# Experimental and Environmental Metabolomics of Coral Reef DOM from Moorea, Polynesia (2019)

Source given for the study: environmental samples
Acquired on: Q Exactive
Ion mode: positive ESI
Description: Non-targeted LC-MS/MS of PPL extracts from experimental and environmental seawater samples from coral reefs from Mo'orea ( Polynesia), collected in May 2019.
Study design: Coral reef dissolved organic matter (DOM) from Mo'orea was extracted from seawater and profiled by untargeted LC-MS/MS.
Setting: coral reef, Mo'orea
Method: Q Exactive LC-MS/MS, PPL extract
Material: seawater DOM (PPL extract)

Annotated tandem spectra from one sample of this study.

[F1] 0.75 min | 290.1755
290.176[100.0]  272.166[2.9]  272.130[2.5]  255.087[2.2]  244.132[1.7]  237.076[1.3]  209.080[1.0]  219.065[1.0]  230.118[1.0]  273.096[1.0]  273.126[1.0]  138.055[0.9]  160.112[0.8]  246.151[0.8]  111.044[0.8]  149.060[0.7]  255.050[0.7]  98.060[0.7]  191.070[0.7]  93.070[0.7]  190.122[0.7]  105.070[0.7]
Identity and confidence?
Ion formula C17H24NO3+; adduct and structure open. (p = 0.91).
Annotated peaks: 93.070 C7H9+; 98.060 C5H8NO+; 105.070 C8H9+; 111.044 C6H7O2+; 138.055 C7H8NO2+; 149.060 C9H9O2+; 160.112 C11H14N+; 190.122 C12H16NO+; 191.070 C11H11O3+ (C6H13N lost); 230.118 C14H16NO2+ (C3H8O lost); 272.166 C17H22NO2+ (H2O lost); 290.176 C17H24NO3+ precursor

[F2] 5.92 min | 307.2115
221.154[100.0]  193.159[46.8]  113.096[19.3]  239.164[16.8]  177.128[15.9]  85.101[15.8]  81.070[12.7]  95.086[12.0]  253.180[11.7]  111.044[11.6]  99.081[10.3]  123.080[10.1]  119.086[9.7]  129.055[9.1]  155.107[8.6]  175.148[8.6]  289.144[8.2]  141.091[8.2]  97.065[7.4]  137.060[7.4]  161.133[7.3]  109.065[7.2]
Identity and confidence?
Ion formula C15H31O6+; adduct and structure open. This ion alone may not settle the call. (p = 0.98).
Annotated peaks: 81.070 C6H9+; 85.101 C6H13+; 95.086 C7H11+; 97.065 C6H9O+; 99.081 C6H11O+; 109.065 C7H9O+; 111.044 C6H7O2+; 113.096 C7H13O+; 119.086 C9H11+; 123.080 C8H11O+; 129.055 C6H9O3+; 137.060 C8H9O2+; 141.091 C8H13O2+; 155.107 C9H15O2+; 161.133 C12H17+; 175.148 C13H19+; 177.128 C12H17O+; 193.159 C13H21O+; 221.154 C14H21O2+ (CH10O4 lost); 239.164 C14H23O3+ (CH8O3 lost); 253.180 C15H25O3+ (3 H2O lost)

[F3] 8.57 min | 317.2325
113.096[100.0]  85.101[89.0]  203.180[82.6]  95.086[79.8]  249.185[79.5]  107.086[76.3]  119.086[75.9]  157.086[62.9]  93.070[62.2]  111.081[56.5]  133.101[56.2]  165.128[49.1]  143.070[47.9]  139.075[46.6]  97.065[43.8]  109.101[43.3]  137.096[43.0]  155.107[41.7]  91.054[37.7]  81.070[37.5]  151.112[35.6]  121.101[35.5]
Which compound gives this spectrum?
Ion C17H33O5+, likely [M+H]+ of C17H32O5; structure open. (p = 0.96).
Annotated peaks: 81.070 C6H9+; 85.101 C6H13+; 91.054 C7H7+; 93.070 C7H9+; 95.086 C7H11+; 97.065 C6H9O+; 107.086 C8H11+; 109.101 C8H13+; 111.081 C7H11O+; 113.096 C7H13O+; 119.086 C9H11+; 121.101 C9H13+; 133.101 C10H13+; 137.096 C9H13O+; 139.075 C8H11O2+; 143.070 C7H11O3+; 151.112 C10H15O+; 155.107 C9H15O2+; 157.086 C8H13O3+; 165.128 C11H17O+; 203.180 C15H23+; 249.185 C16H25O2+ (CH8O3 lost)

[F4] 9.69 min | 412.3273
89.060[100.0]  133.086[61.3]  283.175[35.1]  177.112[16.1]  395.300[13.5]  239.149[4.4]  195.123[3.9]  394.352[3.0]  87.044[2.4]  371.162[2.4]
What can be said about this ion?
Ion C20H46NO7+, likely [M+NH4]+ of C20H42O7; structure open. (p = 0.99).
Possible structures for C20H42O7 [M+NH4]+ (probability): CCCCCCCCOCCOCCOCCOCCOCCOCCO (38%); CCCCC(CC)COCCOCCOCCOCCOCCOCCO (4%); none of these (58%)
Annotated peaks: 89.060 C4H9O2+; 133.086 C6H13O3+; 177.112 C8H17O4+; 239.149 C10H23O6+; 283.175 C12H27O7+; 395.300 C20H43O7+ (NH3 lost)

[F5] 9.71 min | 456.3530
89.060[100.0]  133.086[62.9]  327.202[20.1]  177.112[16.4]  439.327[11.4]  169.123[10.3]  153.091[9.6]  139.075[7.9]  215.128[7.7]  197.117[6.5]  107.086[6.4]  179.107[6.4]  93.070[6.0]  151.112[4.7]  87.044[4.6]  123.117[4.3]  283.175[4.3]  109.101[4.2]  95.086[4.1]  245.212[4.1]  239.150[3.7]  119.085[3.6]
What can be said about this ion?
Ion C22H50NO8+, likely [M+NH4]+ of C22H46O8; structure open. (p = 0.96).
Possible structures for C22H46O8 [M+NH4]+ (probability): CCCCCCCCOCCOCCOCCOCCOCCOCCOCCO (50%); CCCCC(CC)COCCOCCOCCOCCOCCOCCOCCO (7%); none of these (43%)
Annotated peaks: 87.044 C4H7O2+; 89.060 C4H9O2+; 93.070 C7H9+; 95.086 C7H11+; 107.086 C8H11+; 109.101 C8H13+; 123.117 C9H15+; 133.086 C6H13O3+; 139.075 C8H11O2+; 151.112 C10H15O+; 153.091 C9H13O2+; 169.123 C10H17O2+; 177.112 C8H17O4+; 179.107 C11H15O2+; 197.117 C11H17O3+; 215.128 C11H19O4+; 245.212 C14H29O3+; 283.175 C12H27O7+; 327.202 C14H31O8+; 439.327 C22H47O8+ (NH3 lost)

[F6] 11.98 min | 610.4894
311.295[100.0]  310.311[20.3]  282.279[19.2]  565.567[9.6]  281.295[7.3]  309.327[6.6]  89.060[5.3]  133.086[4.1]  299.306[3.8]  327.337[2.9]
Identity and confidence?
Ion formula C32H68NO9+; adduct and structure open. (p = 0.99).
Annotated peaks: 282.279 C18H36NO+; 310.311 C20H40NO+; 311.295 C20H39O2+
